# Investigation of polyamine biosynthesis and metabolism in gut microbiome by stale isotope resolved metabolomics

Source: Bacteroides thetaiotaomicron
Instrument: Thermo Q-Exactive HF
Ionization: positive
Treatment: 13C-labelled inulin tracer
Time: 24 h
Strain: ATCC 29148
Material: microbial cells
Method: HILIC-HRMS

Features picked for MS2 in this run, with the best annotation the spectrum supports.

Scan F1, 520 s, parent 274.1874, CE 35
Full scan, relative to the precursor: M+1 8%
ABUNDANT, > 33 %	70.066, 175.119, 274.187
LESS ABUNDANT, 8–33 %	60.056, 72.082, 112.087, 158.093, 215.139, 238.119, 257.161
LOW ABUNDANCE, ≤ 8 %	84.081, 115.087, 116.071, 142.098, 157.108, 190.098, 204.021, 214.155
C11H24N5O3+; most likely C11H23N5O3 as [M+H]+. No structure assigned. Likely class: Carboxylic acids and derivatives.
Peak assignments: 70.066 C4H8N+ | 72.082 C4H10N+ | 84.081 C5H10N+ loss of C6H14N4O3 | 112.087 C5H10N3+ loss of C6H14N2O3 | 115.087 C5H11N2O+ loss of C6H13N3O2 | 116.071 C5H10NO2+ loss of C6H14N4O | 142.098 C6H12N3O+ loss of C5H12N2O2 | 157.108 C6H13N4O+ loss of C5H11NO2 | 158.093 C6H12N3O2+ loss of C5H12N2O | 175.119 C6H15N4O2+ loss of C5H9NO | 214.155 C10H20N3O2+ loss of CH4N2O | 215.139 C10H19N2O3+ loss of CH5N3 | 257.161 C11H21N4O3+ loss of NH3 | 274.187 precursor
Ranked candidates for C11H23N5O3 [M+H]+: Arg-Val, CC(C)C(NC(=O)C(N)CCCNC(=N)N)C(=O)O, p=0.06 | Valylarginine, CC(C)C(N)C(=O)NC(CCCNC(=N)N)C(=O)O, p=0.04 | not listed, p=0.90

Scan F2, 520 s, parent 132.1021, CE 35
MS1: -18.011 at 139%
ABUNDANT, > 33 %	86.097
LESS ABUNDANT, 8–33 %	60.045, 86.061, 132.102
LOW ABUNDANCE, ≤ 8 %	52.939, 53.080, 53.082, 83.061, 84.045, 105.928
C6H14NO2+; most likely C6H13NO2 as [M+H]+. No structure assigned. Likely class: Carboxylic acids and derivatives.
Peak assignments: 60.045 C2H6NO+ loss of C4H8O | 84.045 C4H6NO+ loss of C2H8O | 86.061 C4H8NO+ loss of C2H6O | 86.097 C5H12N+ loss of CH2O2 | 132.102 precursor
Ranked candidates for C6H13NO2 [M+H]+: Leucine, CC(C)CC(N)C(=O)O, p=0.22 | 2-(propylamino)propanoic acid, CCCNC(C)C(=O)O, p=0.04 | Isoleucine, CCC(C)C(N)C(=O)O, p=0.04 | not listed, p=0.70

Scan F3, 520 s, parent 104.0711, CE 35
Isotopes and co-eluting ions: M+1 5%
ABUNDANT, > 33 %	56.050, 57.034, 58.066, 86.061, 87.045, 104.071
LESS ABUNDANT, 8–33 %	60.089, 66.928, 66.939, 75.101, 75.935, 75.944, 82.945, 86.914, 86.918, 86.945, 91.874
Ion formula C4H10NO2+; adduct and structure open.
Peak assignments: 56.050 C3H6N+ loss of CH4O2 | 57.034 C3H5O+ loss of CH5NO | 58.066 C3H8N+ loss of CH2O2 | 86.061 C4H8NO+ loss of H2O | 87.045 C4H7O2+ loss of NH3 | 104.071 precursor

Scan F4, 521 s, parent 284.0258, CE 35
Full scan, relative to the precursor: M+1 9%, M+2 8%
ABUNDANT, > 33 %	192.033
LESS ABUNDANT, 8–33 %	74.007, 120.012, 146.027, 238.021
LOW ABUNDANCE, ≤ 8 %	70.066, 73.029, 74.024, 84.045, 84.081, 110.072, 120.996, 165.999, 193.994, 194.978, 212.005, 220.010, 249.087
C8H14NO6S2+; most likely C8H13NO6S2 as [M+H]+. No structure assigned. Likely class: Carboxylic acids and derivatives.
Peak assignments: 73.029 C3H5O2+ | 74.007 C2H4NS+ | 120.012 C3H6NO2S+ loss of C5H8O4S | 120.996 C3H5O3S+ loss of C5H9NO3S | 146.027 C5H8NO2S+ loss of C3H6O4S | 165.999 C4H8NO2S2+ loss of C4H6O4 | 192.033 C6H10NO4S+ loss of C2H4O2S | 212.005 C5H10NO4S2+ loss of C3H4O2 | 238.021 C7H12NO4S2+ loss of CH2O2
Ranked candidates for C8H13NO6S2 [M+H]+: CC(O)C(=O)NC(CSSCC(=O)O)C(=O)O (in silico), p=0.12 | not listed, p=0.88

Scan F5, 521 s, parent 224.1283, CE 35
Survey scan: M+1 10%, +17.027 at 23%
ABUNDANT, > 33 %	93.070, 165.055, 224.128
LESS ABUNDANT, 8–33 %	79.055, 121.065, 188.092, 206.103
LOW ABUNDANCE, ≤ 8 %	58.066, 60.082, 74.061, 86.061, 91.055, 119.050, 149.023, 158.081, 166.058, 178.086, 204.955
Ion formula C12H18NO3+; adduct and structure open.
Peak assignments: 58.066 C3H8N+ loss of C9H10O3 | 60.082 C3H10N+ loss of C9H8O3 | 74.061 C3H8NO+ loss of C9H10O2 | 79.055 C6H7+ loss of C6H11NO3 | 86.061 C4H8NO+ loss of C8H10O2 | 91.055 C7H7+ loss of C5H11NO3 | 93.070 C7H9+ loss of C5H9NO3 | 119.050 C8H7O+ loss of C4H11NO2 | 121.065 C8H9O+ loss of C4H9NO2 | 158.081 C7H12NO3+ loss of C5H6 | 165.055 C9H9O3+ loss of C3H9N | 224.128 precursor

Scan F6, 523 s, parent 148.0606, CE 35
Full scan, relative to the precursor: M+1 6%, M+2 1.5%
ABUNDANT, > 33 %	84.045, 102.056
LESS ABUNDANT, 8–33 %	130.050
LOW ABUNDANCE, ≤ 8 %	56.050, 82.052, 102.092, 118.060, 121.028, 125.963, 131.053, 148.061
Ion formula C5H10NO4+; adduct and structure open. Likely class: Carboxylic acids and derivatives.
Peak assignments: 84.045 C4H6NO+ loss of CH2O2 + H2O | 102.056 C4H8NO2+ loss of CH2O2 | 130.050 C5H8NO3+ loss of H2O | 148.061 precursor

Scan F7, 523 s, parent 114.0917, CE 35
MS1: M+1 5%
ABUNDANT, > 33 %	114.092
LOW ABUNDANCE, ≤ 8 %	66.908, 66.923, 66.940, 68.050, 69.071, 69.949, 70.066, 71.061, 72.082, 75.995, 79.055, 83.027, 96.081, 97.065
Ion formula C6H12NO+; adduct and structure open.
Peak assignments: 68.050 C4H6N+ loss of C2H6O | 69.071 C5H9+ loss of CH3NO | 70.066 C4H8N+ loss of C2H4O | 72.082 C4H10N+ loss of C2H2O | 79.055 C6H7+ loss of H2O + NH3 | 96.081 C6H10N+ loss of H2O | 97.065 C6H9O+ loss of NH3 | 114.092 precursor

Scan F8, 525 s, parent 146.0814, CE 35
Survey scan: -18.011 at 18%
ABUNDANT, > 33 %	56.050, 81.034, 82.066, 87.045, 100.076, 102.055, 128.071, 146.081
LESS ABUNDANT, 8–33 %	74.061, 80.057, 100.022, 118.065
C6H12NO3+; most likely C6H11NO3 as [M+H]+. No structure assigned.
Peak assignments: 56.050 C3H6N+ loss of C3H6O3 | 74.061 C3H8NO+ loss of C3H4O2 | 81.034 C5H5O+ loss of CH7NO2 | 82.066 C5H8N+ loss of CH2O2 + H2O | 87.045 C4H7O2+ loss of C2H5NO | 100.076 C5H10NO+ loss of CH2O2 | 102.055 C4H8NO2+ loss of C2H4O | 128.071 C6H10NO2+ loss of H2O | 146.081 precursor

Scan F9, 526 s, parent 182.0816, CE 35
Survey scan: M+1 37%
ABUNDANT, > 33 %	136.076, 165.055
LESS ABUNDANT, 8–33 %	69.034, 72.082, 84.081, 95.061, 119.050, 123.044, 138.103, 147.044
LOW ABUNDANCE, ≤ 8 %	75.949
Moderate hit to Tyrosine, NC(Cc1ccc(O)cc1)C(=O)O; C9H11NO3 as [M+H]+. The formula is firmer than the structure. Compound class: Carboxylic acids and derivatives.
Peak assignments: 119.050 C8H7O+ loss of CH5NO2 | 123.044 C7H7O2+ loss of C2H5NO | 136.076 C8H10NO+ loss of CH2O2 | 147.044 C9H7O2+ loss of H2O + NH3 | 165.055 C9H9O3+ loss of NH3

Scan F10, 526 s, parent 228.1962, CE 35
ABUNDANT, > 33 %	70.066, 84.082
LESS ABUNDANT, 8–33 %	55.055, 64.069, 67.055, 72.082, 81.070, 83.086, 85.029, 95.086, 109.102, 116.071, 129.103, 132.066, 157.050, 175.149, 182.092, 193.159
Ion formula C13H26NO2+; adduct and structure open.
Peak assignments: 55.055 C4H7+ loss of C9H19NO2 | 67.055 C5H7+ loss of C8H19NO2 | 70.066 C4H8N+ loss of C9H18O2 | 72.082 C4H10N+ loss of C9H16O2 | 81.070 C6H9+ loss of C7H17NO2 | 83.086 C6H11+ loss of C7H15NO2 | 84.082 C5H10N+ loss of C8H16O2 | 85.029 C4H5O2+ loss of C9H21N | 95.086 C7H11+ loss of C6H15NO2 | 109.102 C8H13+ loss of C5H13NO2 | 116.071 C5H10NO2+ loss of C8H16 | 175.149 C13H19+ loss of 2 H2O + NH3 | 193.159 C13H21O+ loss of H2O + NH3

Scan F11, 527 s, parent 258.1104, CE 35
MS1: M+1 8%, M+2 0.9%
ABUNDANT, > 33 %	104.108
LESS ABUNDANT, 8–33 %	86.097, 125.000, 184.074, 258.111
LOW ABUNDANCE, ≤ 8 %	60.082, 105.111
C8H20NO6P, seen as [M+H]+. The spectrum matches Glycero-3-phosphocholine, C[N+](C)(C)CCOP(=O)([O-])OCC(O)CO (MSI level 2). Class: Lipids and lipid-like molecules / Glycerophospholipids.
Peak assignments: 60.082 C3H10N+ loss of C5H11O6P | 86.097 C5H12N+ loss of C3H9O6P | 104.108 C5H14NO+ loss of C3H7O5P | 125.000 C2H6O4P+ loss of C6H15NO2 | 184.074 C5H15NO4P+ loss of C3H6O2 | 258.111 precursor

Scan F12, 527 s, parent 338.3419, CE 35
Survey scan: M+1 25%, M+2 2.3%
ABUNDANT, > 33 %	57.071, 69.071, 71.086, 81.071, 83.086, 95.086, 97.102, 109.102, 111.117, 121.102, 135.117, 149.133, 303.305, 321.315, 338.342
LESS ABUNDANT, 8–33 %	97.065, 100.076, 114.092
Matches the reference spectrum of FA 22:1 amide: C22H43NO, ion [M+H]+. (fatty acid amide).
Peak assignments: 57.071 C4H9+ | 69.071 C5H9+ | 71.086 C5H11+ | 81.071 C6H9+ | 83.086 C6H11+ | 95.086 C7H11+ | 97.065 C6H9O+ | 97.102 C7H13+ | 100.076 C5H10NO+ | 109.102 C8H13+ | 111.117 C8H15+ | 114.092 C6H12NO+ | 121.102 C9H13+ | 135.117 C10H15+ | 149.133 C11H17+ loss of C11H27NO | 303.305 C22H39+ loss of H2O + NH3 | 321.315 C22H41O+ loss of NH3 | 338.342 precursor

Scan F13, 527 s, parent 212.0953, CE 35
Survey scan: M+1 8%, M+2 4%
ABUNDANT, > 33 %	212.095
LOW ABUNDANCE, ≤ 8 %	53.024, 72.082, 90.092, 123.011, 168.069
Ion formula C7H18NO4S+; adduct and structure open. Likely class: Organic sulfonic acids and derivatives.
Peak assignments: 72.082 C4H10N+ loss of C3H8O4S | 90.092 C4H12NO+ loss of C3H6O3S | 123.011 C3H7O3S+ loss of C4H11NO | 168.069 C5H14NO3S+ loss of C2H4O | 212.095 precursor

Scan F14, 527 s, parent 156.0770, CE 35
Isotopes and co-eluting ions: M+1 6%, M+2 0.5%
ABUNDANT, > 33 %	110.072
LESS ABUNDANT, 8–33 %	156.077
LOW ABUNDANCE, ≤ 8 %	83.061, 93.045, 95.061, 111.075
C6H9N3O2, seen as [M+H]+; assigned to histidine, NC(Cc1c[nH]cn1)C(=O)O. Likely class: Carboxylic acids and derivatives.
Peak assignments: 95.061 C5H7N2+ loss of CH3NO2 | 110.072 C5H8N3+ histidine immonium | 156.077 precursor
Ranked candidates for C6H9N3O2 [M+H]+: histidine, NC(Cc1c[nH]cn1)C(=O)O, p=0.91 | not listed, p=0.09

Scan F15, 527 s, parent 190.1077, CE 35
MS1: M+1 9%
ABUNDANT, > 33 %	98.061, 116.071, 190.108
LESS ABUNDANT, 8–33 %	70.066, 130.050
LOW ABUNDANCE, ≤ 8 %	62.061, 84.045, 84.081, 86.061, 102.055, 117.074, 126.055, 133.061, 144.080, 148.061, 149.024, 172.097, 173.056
Ion formula C8H16NO4+; adduct and structure open. Likely class: Carboxylic acids and derivatives.
Peak assignments: 70.066 C4H8N+ loss of C4H8O4 | 84.081 C5H10N+ loss of C3H6O4 | 98.061 C5H8NO+ loss of C3H8O3 | 116.071 C5H10NO2+ loss of C3H6O2 | 126.055 C6H8NO2+ loss of C2H8O2 | 130.050 C5H8NO3+ loss of C3H8O | 172.097 C8H14NO3+ loss of H2O | 190.108 precursor

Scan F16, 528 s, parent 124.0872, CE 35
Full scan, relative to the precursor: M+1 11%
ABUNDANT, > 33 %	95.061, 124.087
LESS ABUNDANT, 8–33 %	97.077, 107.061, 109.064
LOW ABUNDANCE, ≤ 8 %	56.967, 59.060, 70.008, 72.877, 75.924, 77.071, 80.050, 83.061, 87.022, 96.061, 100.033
Ion formula C6H10N3+; adduct and structure open. May be an in-source fragment.
Peak assignments: 59.060 C2H7N2+ loss of C4H3N | 80.050 C5H6N+ loss of CH4N2 | 83.061 C4H7N2+ loss of C2H3N | 95.061 C5H7N2+ loss of CH3N | 97.077 C5H9N2+ loss of HCN | 107.061 C6H7N2+ loss of NH3 | 109.064 C5H7N3+• | 124.087 precursor

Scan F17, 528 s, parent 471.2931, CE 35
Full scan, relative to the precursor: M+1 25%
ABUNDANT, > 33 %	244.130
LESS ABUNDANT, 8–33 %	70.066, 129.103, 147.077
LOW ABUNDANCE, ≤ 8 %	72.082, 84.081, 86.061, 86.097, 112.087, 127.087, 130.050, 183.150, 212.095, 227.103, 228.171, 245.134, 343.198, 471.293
Ion formula C21H39N6O6+; adduct and structure open. Likely class: Carboxylic acids and derivatives.
Peak assignments: 70.066 C4H8N+ | 84.081 C5H10N+ | 129.103 C6H13N2O+ | 130.050 C5H8NO3+ | 147.077 C5H11N2O3+ | 227.103 C10H15N2O4+ | 244.130 C10H18N3O4+ | 471.293 precursor

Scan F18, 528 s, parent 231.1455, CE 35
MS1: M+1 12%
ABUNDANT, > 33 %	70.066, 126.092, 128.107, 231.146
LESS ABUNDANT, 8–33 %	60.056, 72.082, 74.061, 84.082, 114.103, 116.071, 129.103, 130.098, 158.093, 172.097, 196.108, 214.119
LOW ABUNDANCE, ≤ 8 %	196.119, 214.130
Level 3: related to the [M+H]+ ion of Octopine, CC(NC(CCCN=C(N)N)C(=O)O)C(=O)O, with -O (-15.9949 Da). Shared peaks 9, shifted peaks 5. So [M+H]+ of C9H18N4O3. The formula is firmer than the structure.
Peak assignments: 70.066 C4H8N+ loss of C5H11N3O3 | 72.082 C4H10N+ loss of C5H9N3O3 | 114.103 C5H12N3+ loss of C4H7NO3 | 116.071 C5H10NO2+ loss of C4H9N3O | 126.092 C7H12NO+ loss of C2H7N3O2 | 128.107 C7H14NO+ loss of C2H5N3O2 | 130.098 C5H12N3O+ loss of C4H7NO2 | 158.093 C6H12N3O2+ loss of C3H7NO | 172.097 C8H14NO3+ loss of CH5N3 | 214.119 C9H16N3O3+ loss of NH3 | 231.146 precursor

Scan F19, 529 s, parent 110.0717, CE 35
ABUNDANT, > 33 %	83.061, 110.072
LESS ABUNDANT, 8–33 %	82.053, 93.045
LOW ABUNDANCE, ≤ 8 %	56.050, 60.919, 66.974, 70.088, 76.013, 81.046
Ion formula C5H8N3+; adduct and structure open. May be an in-source fragment.
Peak assignments: 56.050 C3H6N+ loss of C2H2N2 | 81.046 C4H5N2+ loss of CH3N | 83.061 C4H7N2+ loss of HCN | 93.045 C5H5N2+ loss of NH3 | 110.072 precursor

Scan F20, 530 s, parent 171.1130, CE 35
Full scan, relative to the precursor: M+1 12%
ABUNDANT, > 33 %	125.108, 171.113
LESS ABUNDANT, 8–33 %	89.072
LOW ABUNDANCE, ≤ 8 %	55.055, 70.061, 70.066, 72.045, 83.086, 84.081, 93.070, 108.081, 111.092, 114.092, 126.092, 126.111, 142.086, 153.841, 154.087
Ion formula C8H15N2O2+; adduct and structure open.
Peak assignments: 72.045 C3H6NO+ loss of C5H9NO | 89.072 C3H9N2O+ loss of C5H6O | 125.108 C7H13N2+ loss of CH2O2 | 126.092 C7H12NO+ loss of CH3NO | 154.087 C8H12NO2+ loss of NH3 | 171.113 precursor

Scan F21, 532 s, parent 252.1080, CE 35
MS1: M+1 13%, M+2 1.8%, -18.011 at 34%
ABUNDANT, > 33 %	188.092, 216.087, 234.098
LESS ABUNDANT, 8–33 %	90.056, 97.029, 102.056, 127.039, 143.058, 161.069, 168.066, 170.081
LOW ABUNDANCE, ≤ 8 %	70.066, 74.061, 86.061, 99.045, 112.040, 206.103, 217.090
C9H18NO7+; most likely C9H17NO7 as [M+H]+. No structure assigned. Likely class: Carboxylic acids and derivatives.
Peak assignments: 74.061 C3H8NO+ loss of C6H10O6 | 90.056 C3H8NO2+ loss of C6H10O5 | 97.029 C5H5O2+ loss of C4H13NO5 | 102.056 C4H8NO2+ loss of C5H10O5 | 127.039 C6H7O3+ loss of C3H11NO4 | 168.066 C8H10NO3+ loss of CH8O4 | 170.081 C8H12NO3+ loss of CH6O4 | 188.092 C8H14NO4+ loss of CH2O2 + H2O | 206.103 C8H16NO5+ loss of CH2O2 | 216.087 C9H14NO5+ loss of 2 H2O | 234.098 C9H16NO6+ loss of H2O
Ranked candidates for C9H17NO7 [M+H]+: N-(1-Deoxy-1-fructosyl)alanine, CC(NCC1(O)OC(CO)C(O)C1O)C(=O)O, p=0.17 | N-(1-deoxy-fructopyranos-1-yl)-alanine betaine, CC(NCC1(O)OCC(O)C(O)C1O)C(=O)O, p=0.11 | CC(NCC(=O)C(O)C(O)C(O)CO)C(=O)O, p=0.06 | CC(NC(C=O)C(O)C(O)C(O)CO)C(=O)O, p=0.04 | CC(NC1(CO)OCC(O)C(O)C1O)C(=O)O, p=0.04 | not listed, p=0.58

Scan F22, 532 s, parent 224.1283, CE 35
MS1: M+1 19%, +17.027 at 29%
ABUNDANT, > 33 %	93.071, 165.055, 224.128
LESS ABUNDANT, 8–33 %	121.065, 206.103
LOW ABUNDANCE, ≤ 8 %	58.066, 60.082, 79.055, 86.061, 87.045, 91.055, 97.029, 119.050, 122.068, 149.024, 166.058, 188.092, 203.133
Ion formula C12H18NO3+; adduct and structure open.
Peak assignments: 58.066 C3H8N+ loss of C9H10O3 | 60.082 C3H10N+ loss of C9H8O3 | 79.055 C6H7+ loss of C6H11NO3 | 86.061 C4H8NO+ loss of C8H10O2 | 87.045 C4H7O2+ loss of C8H11NO | 91.055 C7H7+ loss of C5H11NO3 | 93.071 C7H9+ loss of C5H9NO3 | 97.029 C5H5O2+ loss of C7H13NO | 119.050 C8H7O+ loss of C4H11NO2 | 121.065 C8H9O+ loss of C4H9NO2 | 165.055 C9H9O3+ loss of C3H9N | 224.128 precursor

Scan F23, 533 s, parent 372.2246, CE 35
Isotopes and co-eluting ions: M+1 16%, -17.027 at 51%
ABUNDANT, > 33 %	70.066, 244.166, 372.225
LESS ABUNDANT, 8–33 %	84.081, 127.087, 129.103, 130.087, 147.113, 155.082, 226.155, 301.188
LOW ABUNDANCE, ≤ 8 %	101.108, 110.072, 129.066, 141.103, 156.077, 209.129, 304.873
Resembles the [M+H]+ spectrum of alanylprolyllysine (CC(N)C(=O)N1CCCC1C(=O)NC(CCCCN)C(=O)O, m/z 315.2027); the precursor differs by +C2H3NO. (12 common, 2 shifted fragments) Ion C16H30N5O5+, neutral C16H29N5O5. Treat the relationship as a lead only.
Peak assignments: 70.066 C4H8N+ | 84.081 C5H10N+ | 101.108 C5H13N2+ | 127.087 C6H11N2O+ | 129.103 C6H13N2O+ | 130.087 C6H12NO2+ | 141.103 C7H13N2O+ | 147.113 C6H15N2O2+ | 155.082 C7H11N2O2+ | 209.129 C11H17N2O2+ loss of C5H13N3O3 | 226.155 C11H20N3O2+ loss of C5H10N2O3 | 244.166 C11H22N3O3+ loss of C5H8N2O2 | 301.188 C13H25N4O4+ loss of C3H5NO | 372.225 precursor

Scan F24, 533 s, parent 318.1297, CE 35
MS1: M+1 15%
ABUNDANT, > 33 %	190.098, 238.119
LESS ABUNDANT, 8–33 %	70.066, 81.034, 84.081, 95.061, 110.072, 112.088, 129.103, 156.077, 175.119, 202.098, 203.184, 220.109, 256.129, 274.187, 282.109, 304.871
C12H20N3O7+; most likely C12H19N3O7 as [M+H]+. No structure assigned. Likely class: Carboxylic acids and derivatives.
Peak assignments: 70.066 C4H8N+ | 81.034 C5H5O+ | 84.081 C5H10N+ | 95.061 C5H7N2+ | 110.072 C5H8N3+ | 112.088 C5H10N3+ | 129.103 C6H13N2O+ loss of C6H7NO6 | 156.077 C6H10N3O2+ loss of C6H10O5 | 190.098 C10H12N3O+ loss of C2H8O6 | 202.098 C11H12N3O+ loss of CH8O6 | 220.109 C11H14N3O2+ loss of CH6O5 | 238.119 C11H16N3O3+ loss of CH4O4 | 282.109 C12H16N3O5+ loss of 2 H2O
Ranked candidates for C12H19N3O7 [M+H]+: <small>D</small>-Fructose-<small>L</small>-histidine, O=C(O)C(Cc1cnc[nH]1)NCC(=O)C(O)C(O)C(O)CO, p=0.19 | N-(1-Deoxy-1-fructosyl)histidine, O=C(O)C(Cc1c[nH]cn1)NCC1(O)OC(CO)C(O)C1O, p=0.12 | O=C(O)C(Cc1cnc[nH]1)NCC1(O)OCC(O)C(O)C1O, p=0.05 | not listed, p=0.64

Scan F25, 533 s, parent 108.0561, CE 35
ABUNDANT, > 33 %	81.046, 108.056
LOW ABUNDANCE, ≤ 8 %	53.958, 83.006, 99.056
C5H6N3+; most likely C5H5N3 as [M+H]+. No structure assigned.
Peak assignments: 81.046 C4H5N2+ loss of HCN | 108.056 precursor

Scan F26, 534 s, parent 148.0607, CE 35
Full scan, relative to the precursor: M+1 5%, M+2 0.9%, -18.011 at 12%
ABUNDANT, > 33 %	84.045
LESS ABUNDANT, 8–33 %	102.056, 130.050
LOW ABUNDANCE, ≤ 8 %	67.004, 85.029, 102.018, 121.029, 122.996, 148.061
Ion formula C5H10NO4+; adduct and structure open. Likely class: Carboxylic acids and derivatives.
Peak assignments: 84.045 C4H6NO+ loss of CH2O2 + H2O | 102.056 C4H8NO2+ loss of CH2O2 | 130.050 C5H8NO3+ loss of H2O | 148.061 precursor

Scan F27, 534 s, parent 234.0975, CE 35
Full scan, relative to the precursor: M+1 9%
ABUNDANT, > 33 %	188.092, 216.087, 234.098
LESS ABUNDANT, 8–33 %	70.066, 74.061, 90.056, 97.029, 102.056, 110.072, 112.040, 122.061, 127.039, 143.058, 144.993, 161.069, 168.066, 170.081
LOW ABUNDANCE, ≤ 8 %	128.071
Ion formula C9H16NO6+; adduct and structure open. Likely class: Carboxylic acids and derivatives.
Peak assignments: 70.066 C4H8N+ loss of C5H8O6 | 74.061 C3H8NO+ loss of C6H8O5 | 90.056 C3H8NO2+ loss of C6H8O4 | 97.029 C5H5O2+ loss of C4H11NO4 | 102.056 C4H8NO2+ loss of C5H8O4 | 112.040 C5H6NO2+ loss of C4H10O4 | 122.061 C7H8NO+ loss of C2H8O5 | 127.039 C6H7O3+ loss of C3H9NO3 | 128.071 C6H10NO2+ loss of C3H6O4 | 168.066 C8H10NO3+ loss of CH6O3 | 170.081 C8H12NO3+ loss of CH2O2 + H2O | 188.092 C8H14NO4+ loss of CH2O2 | 216.087 C9H14NO5+ loss of H2O | 234.098 precursor

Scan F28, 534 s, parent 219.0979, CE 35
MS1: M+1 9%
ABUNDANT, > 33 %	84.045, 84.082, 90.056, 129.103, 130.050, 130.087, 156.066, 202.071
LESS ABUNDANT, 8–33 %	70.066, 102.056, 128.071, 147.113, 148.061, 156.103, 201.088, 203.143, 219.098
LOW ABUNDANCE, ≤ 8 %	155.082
C8H15N2O5+; most likely C8H14N2O5 as [M+H]+. No structure assigned. Likely class: Carboxylic acids and derivatives.
Peak assignments: 70.066 C4H8N+ loss of C4H7NO5 | 84.045 C4H6NO+ loss of C4H9NO4 | 84.082 C5H10N+ loss of C3H5NO5 | 90.056 C3H8NO2+ loss of C5H7NO3 | 102.056 C4H8NO2+ loss of C4H7NO3 | 128.071 C6H10NO2+ loss of C2H5NO3 | 129.103 C6H13N2O+ loss of C2H2O4 | 130.050 C5H8NO3+ loss of C3H7NO2 | 130.087 C6H12NO2+ loss of C2H3NO3 | 147.113 C6H15N2O2+ loss of C2O3 | 148.061 C5H10NO4+ loss of C3H5NO | 155.082 C7H11N2O2+ loss of CH2O2 + H2O | 156.066 C7H10NO3+ loss of CH5NO2 | 201.088 C8H13N2O4+ loss of H2O | 202.071 C8H12NO5+ loss of NH3 | 219.098 precursor
Ranked candidates for C8H14N2O5 [M+H]+: CC(NC(=O)CCC(N)C(=O)O)C(=O)O, p=0.11 | not listed, p=0.89

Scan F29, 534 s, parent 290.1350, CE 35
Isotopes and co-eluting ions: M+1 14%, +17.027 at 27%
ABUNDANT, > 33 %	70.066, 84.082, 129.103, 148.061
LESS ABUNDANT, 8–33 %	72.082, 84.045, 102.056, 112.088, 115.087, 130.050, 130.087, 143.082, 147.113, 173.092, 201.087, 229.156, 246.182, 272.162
C11H20N3O6+; most likely C11H19N3O6 as [M+H]+. No structure assigned.
Peak assignments: 70.066 C4H8N+ | 72.082 C4H10N+ | 84.045 C4H6NO+ | 84.082 C5H10N+ | 102.056 C4H8NO2+ loss of C7H12N2O4 | 112.088 C5H10N3+ loss of C6H10O6 | 115.087 C5H11N2O+ loss of C6H9NO5 | 129.103 C6H13N2O+ loss of C5H7NO5 | 130.050 C5H8NO3+ loss of C6H12N2O3 | 130.087 C6H12NO2+ loss of C5H8N2O4 | 143.082 C6H11N2O2+ loss of C5H9NO4 | 147.113 C6H15N2O2+ loss of C5H5NO4 | 148.061 C5H10NO4+ loss of C6H10N2O2 | 173.092 C7H13N2O3+ loss of C4H7NO3 | 201.087 C8H13N2O4+ loss of C3H7NO2
Ranked candidates for C11H19N3O6 [M+H]+: Ala-Ala-Glu, CC(N)C(=O)NC(C)C(=O)NC(CCC(=O)O)C(=O)O, p=0.15 | not listed, p=0.85
